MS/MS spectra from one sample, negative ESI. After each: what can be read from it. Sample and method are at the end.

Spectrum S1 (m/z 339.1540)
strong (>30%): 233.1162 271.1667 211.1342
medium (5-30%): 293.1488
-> Ion formula C14H24N2NaO6-; adduct and structure open. Likely class: Carboxylic acids and derivatives. This ion alone may not settle the call. (p = 0.95).

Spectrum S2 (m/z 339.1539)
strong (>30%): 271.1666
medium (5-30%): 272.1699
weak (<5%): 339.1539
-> Ion formula C14H24N2NaO6-; adduct and structure open. Likely class: Carboxylic acids and derivatives. This ion alone may not settle the call. (p = 0.95).

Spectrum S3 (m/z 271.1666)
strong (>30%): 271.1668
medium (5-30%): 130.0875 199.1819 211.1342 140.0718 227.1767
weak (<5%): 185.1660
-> Ion C13H23N2O4-, likely [M-H]- of C13H24N2O4; structure open. Likely class: Carboxylic acids and derivatives. (p = 0.99).
Structure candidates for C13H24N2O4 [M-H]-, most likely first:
- CCC(C)C(NC=O)C(=O)NC(CC(C)C)C(=O)O (in silico): 9%
- CC(=O)NC(C(=O)NC(CC(C)C)C(=O)O)C(C)C: 6%
- none of these: 85%

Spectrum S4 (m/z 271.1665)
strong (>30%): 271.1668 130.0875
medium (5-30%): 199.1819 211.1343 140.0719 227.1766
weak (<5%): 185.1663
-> Ion C13H23N2O4-, likely [M-H]- of C13H24N2O4; structure open. Likely class: Carboxylic acids and derivatives. (p = 0.99).
Structure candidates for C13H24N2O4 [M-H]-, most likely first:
- CCC(C)C(NC=O)C(=O)NC(CC(C)C)C(=O)O (in silico): 9%
- CC(=O)NC(C(=O)NC(CC(C)C)C(=O)O)C(C)C: 6%
- none of these: 85%

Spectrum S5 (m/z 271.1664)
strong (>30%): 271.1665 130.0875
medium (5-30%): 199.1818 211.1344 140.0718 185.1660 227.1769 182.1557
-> Ion formula C13H23N2O4-; adduct and structure open. Likely class: Carboxylic acids and derivatives. (p = 1.00).

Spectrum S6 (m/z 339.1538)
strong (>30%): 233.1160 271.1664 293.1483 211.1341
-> Ion formula C14H24N2NaO6-; adduct and structure open. Likely class: Carboxylic acids and derivatives. This ion alone may not settle the call. (p = 0.98).

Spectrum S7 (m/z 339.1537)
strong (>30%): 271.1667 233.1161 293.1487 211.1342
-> Ion formula C14H24N2NaO6-; adduct and structure open. Likely class: Carboxylic acids and derivatives. This ion alone may not settle the call. (p = 0.98).

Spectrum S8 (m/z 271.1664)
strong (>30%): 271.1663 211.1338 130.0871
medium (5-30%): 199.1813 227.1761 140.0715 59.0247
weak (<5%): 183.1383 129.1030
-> Ion formula probably C13H23N2O4-. (p = 0.84).

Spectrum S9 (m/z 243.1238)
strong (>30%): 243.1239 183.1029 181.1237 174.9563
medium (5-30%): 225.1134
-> Ion formula C12H19O5-; adduct and structure open. Likely class: Hydroxy acids and derivatives. (p = 1.00).

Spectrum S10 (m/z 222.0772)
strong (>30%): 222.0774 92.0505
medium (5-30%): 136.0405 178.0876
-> Ion C11H12NO4-, likely [M-H]- of C11H13NO4; structure open. (p = 0.99).

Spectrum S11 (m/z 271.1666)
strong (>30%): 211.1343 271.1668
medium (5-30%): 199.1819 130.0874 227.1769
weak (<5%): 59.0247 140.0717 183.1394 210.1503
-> Ion formula probably C13H23N2O4-. (p = 0.84).

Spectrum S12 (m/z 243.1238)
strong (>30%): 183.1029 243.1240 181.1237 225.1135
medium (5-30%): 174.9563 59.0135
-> Ion formula C12H19O5-; adduct and structure open. (p = 1.00).
